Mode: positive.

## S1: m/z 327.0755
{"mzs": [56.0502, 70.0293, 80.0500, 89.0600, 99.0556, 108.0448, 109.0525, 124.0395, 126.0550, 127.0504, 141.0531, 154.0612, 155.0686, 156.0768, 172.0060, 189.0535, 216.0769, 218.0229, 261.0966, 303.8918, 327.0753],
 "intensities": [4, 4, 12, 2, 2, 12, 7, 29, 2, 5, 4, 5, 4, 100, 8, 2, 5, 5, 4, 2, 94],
 "annotation": ["", "C3H4NO+", "C5H6N+", "", "", "C6H6NO+", "", "C6H6NO2+", "", "C5H7N2O2+", "", "C6H8N3O2+", "", "C6H10N3O2+", "C6H6NO3S+", "", "C11H10N3O2+", "C6H8N3O4S+", "", "", "precursor"]}
-> Ion C12H15N4O5S+, likely [M+H]+ of C12H14N4O5S; structure open. Class: Benzene and substituted derivatives. Elutes at 4.0 min.
Chance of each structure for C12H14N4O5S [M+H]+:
COc1cc(NS(=O)(=O)c2ccc(N)c(O)c2)nc(OC)n1 (in silico), p=9%
COc1cc(OC)nc(NS(=O)(=O)c2ccc(N)c(O)c2)n1 (in silico), p=3%
COc1cc(NS(=O)(=O)c2ccc(N)cc2O)nc(OC)n1 (in silico), p=3%
none of these, p=85%

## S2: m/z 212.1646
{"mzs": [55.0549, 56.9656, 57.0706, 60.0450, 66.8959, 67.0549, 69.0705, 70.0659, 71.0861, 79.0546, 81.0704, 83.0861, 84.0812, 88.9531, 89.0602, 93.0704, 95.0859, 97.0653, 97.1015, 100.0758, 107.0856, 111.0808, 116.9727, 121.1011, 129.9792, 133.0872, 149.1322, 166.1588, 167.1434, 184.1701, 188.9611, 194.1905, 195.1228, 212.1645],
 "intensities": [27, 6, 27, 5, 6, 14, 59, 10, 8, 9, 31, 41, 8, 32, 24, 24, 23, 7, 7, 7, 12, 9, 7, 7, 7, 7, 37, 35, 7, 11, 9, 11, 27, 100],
 "annotation": ["C4H7+", "", "C4H9+", "C2H6NO+", "", "C5H7+", "C5H9+", "C4H8N+", "C5H11+", "C6H7+", "C6H9+", "C6H11+", "C5H10N+", "", "", "C7H9+", "C7H11+", "C6H9O+", "C7H13+", "C5H10NO+", "C8H11+", "C7H11O+", "", "C9H13+ (loss of C3H9NO2)", "", "", "C11H17+ (loss of CH5NO2)", "C11H20N+ (loss of CH2O2)", "C11H19O+ (loss of CH3NO)", "C11H22NO+ (loss of CO)", "", "", "", "precursor"]}
-> Ion formula C12H22NO2+; adduct and structure open. Elutes at 4.6 min.

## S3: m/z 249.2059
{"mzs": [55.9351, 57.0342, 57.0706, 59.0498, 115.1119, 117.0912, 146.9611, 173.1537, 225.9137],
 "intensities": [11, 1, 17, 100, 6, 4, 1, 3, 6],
 "annotation": ["", "", "C4H9+", "C3H7O+", "C7H15O+", "", "", "", ""]}
-> Ion C13H29O4+, likely [M+H]+ of C13H28O4; structure open. Class: Organooxygen compounds. Elutes at 5.2 min.
Chance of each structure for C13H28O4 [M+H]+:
Tri(propylene glycol) butyl ether, CCCCOCC(C)OCC(C)OCC(C)O, p=11%
2-[2-(2-butoxypropoxy)propoxy]propan-1-ol, CCCCOC(C)COC(C)COC(C)CO, p=4%
3-[3-(3-butoxypropoxy)propoxy]propan-1-ol, CCCCOCCCOCCCOCCCO, p=3%
none of these, p=82%

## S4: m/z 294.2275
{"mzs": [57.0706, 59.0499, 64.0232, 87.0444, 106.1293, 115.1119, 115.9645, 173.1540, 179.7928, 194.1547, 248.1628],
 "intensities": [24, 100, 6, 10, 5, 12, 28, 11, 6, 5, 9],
 "annotation": ["C4H9+", "C3H7O+", "", "C4H7O2+", "", "C7H15O+", "", "C10H21O2+", "", "C12H20NO+", ""]}
-> Ion C14H32NO5+, likely [M+NH4]+ of C14H28O5; structure open. Elutes at 6.2 min.

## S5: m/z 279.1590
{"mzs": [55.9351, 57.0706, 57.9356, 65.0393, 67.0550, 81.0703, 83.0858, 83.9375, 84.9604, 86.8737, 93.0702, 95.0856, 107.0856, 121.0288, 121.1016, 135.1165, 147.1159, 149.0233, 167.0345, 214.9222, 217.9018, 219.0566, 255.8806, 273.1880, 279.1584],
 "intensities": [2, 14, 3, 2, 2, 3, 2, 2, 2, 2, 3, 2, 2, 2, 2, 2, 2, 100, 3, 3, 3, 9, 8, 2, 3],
 "annotation": ["", "C4H9+", "", "", "", "", "", "", "", "", "", "", "", "", "", "", "", "C8H5O3+", "", "", "", "", "", "", "precursor"]}
-> Ion C16H23O4+, likely [M+H]+ of C16H22O4; structure open. Class: Benzene and substituted derivatives. Elutes at 7.4 min.

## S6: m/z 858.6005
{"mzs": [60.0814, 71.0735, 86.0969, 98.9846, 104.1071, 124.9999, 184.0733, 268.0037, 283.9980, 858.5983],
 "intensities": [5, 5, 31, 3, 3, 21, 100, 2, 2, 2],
 "annotation": ["C3H10N+", "", "C5H12N+", "", "", "C2H6O4P+", "C5H15NO4P+", "", "", "precursor"]}
-> Lipid: PC 42:8 (C50H84NO8P, [M+H]+). Only the total of carbons and double bonds is known. Elutes at 8.4 min.

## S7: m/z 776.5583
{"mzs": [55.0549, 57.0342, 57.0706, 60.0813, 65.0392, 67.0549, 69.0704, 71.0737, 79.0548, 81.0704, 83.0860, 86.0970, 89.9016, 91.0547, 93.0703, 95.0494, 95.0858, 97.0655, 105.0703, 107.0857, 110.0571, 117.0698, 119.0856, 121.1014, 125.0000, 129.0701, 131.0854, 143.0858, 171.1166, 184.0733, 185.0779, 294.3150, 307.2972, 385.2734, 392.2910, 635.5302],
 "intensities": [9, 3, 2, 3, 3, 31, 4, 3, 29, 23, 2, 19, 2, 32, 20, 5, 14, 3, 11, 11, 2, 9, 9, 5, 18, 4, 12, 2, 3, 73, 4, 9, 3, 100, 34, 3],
 "annotation": ["C4H7+", "", "", "", "", "C5H7+", "C5H9+", "", "C6H7+", "C6H9+", "", "C5H12N+", "", "C7H7+", "C7H9+", "C6H7O+", "C7H11+", "", "C8H9+", "C8H11+", "", "C9H9+", "C9H11+", "C9H13+", "C2H6O4P+", "", "C10H11+", "", "", "C5H15NO4P+", "", "C20H40N+", "", "", "C24H40O4+•", ""]}
-> Ion formula C45H79NO7P+; adduct and structure open. Class: Glycerophospholipids. Elutes at 8.9 min.

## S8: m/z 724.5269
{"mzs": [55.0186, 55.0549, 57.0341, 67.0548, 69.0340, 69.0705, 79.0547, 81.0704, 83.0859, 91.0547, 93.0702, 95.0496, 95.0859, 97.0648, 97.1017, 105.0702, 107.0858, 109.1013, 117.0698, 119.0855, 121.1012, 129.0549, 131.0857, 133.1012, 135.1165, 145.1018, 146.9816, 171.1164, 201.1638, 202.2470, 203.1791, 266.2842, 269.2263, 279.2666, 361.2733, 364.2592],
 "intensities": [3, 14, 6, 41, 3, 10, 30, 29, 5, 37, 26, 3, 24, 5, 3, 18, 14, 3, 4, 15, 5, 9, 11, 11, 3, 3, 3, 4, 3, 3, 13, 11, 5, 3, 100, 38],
 "annotation": ["", "C4H7+", "C3H5O+", "C5H7+", "", "C5H9+", "C6H7+", "C6H9+", "C6H11+", "C7H7+", "C7H9+", "", "C7H11+", "C6H9O+", "", "C8H9+", "C8H11+", "", "C9H9+", "C9H11+", "C9H13+", "C6H9O3+", "C10H11+", "C10H13+", "", "", "", "", "", "", "C15H23+", "C18H36N+", "C20H29+", "", "C23H37O3+", ""]}
-> Ion formula C41H75NO7P+; adduct and structure open. Class: Glycerophospholipids. Elutes at 9.3 min.

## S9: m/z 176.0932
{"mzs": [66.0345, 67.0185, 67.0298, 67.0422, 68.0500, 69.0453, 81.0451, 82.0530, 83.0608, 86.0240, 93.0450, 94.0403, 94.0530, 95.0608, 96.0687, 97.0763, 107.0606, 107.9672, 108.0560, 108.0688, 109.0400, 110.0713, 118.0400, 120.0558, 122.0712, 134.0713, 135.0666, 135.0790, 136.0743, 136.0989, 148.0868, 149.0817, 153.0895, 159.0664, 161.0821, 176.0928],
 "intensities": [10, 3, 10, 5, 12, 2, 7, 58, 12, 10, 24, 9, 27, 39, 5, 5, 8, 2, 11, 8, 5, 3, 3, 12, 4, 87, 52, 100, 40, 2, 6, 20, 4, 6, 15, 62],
 "annotation": ["C4H4N+", "", "C3H3N2+", "", "C4H6N+", "", "C4H5N2+ (loss of C4H5N3)", "", "C4H7N2+ (loss of C4H3N3)", "", "C5H5N2+ (loss of C3H5N3)", "C4H4N3+ (loss of C4H6N2)", "C5H6N2+•", "C5H7N2+ (loss of C3H3N3)", "", "", "C6H7N2+ (loss of C2H3N3)", "", "C5H6N3+ (loss of C3H4N2)", "", "", "", "", "C6H6N3+ (loss of C2H4N2)", "C6H8N3+ (loss of C2H2N2)", "C7H8N3+ (loss of CH2N2)", "C6H7N4+ (loss of C2H3N)", "C7H9N3+•", "C6H8N4+•", "", "", "C7H9N4+ (loss of HCN)", "", "C8H7N4+ (loss of NH3)", "", "precursor"]}
-> Ion formula C8H10N5+; adduct and structure open. Elutes at 10.0 min.

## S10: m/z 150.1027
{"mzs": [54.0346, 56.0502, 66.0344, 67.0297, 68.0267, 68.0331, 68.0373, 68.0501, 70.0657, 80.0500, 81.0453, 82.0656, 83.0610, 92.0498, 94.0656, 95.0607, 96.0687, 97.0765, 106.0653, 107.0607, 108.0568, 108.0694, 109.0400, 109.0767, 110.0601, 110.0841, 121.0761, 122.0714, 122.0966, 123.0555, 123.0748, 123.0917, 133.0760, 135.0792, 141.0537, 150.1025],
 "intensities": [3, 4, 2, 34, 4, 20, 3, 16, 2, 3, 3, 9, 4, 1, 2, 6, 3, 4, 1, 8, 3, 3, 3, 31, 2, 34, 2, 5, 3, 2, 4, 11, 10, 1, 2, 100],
 "annotation": ["C3H4N+ (loss of C5H8N2)", "C3H6N+ (loss of C5H6N2)", "C4H4N+ (loss of C4H8N2)", "C3H3N2+ (loss of C5H9N)", "", "", "", "C4H6N+ (loss of C4H6N2)", "C4H8N+ (loss of C4H4N2)", "C5H6N+ (loss of C3H6N2)", "C4H5N2+ (loss of C4H7N)", "C5H8N+ (loss of C3H4N2)", "C4H7N2+ (loss of C4H5N)", "C6H6N+ (loss of C2H6N2)", "C6H8N+ (loss of C2H4N2)", "C5H7N2+ (loss of C3H5N)", "", "C5H9N2+ (loss of C3H3N)", "C7H8N+ (loss of CH4N2)", "C6H7N2+ (loss of C2H5N)", "C5H6N3+ (loss of C3H6)", "", "", "C6H9N2+ (loss of C2H3N)", "", "", "C7H9N2+ (loss of CH3N)", "C6H8N3+ (loss of C2H4)", "", "", "", "C7H11N2+ (loss of HCN)", "C8H9N2+ (loss of NH3)", "", "", "precursor"]}
-> Ion formula C8H12N3+; adduct and structure open. Elutes at 11.9 min.

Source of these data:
MS platform: Q Exactive
Run type: blank
Method: polar C18, positive mode, Q Exactive
Study: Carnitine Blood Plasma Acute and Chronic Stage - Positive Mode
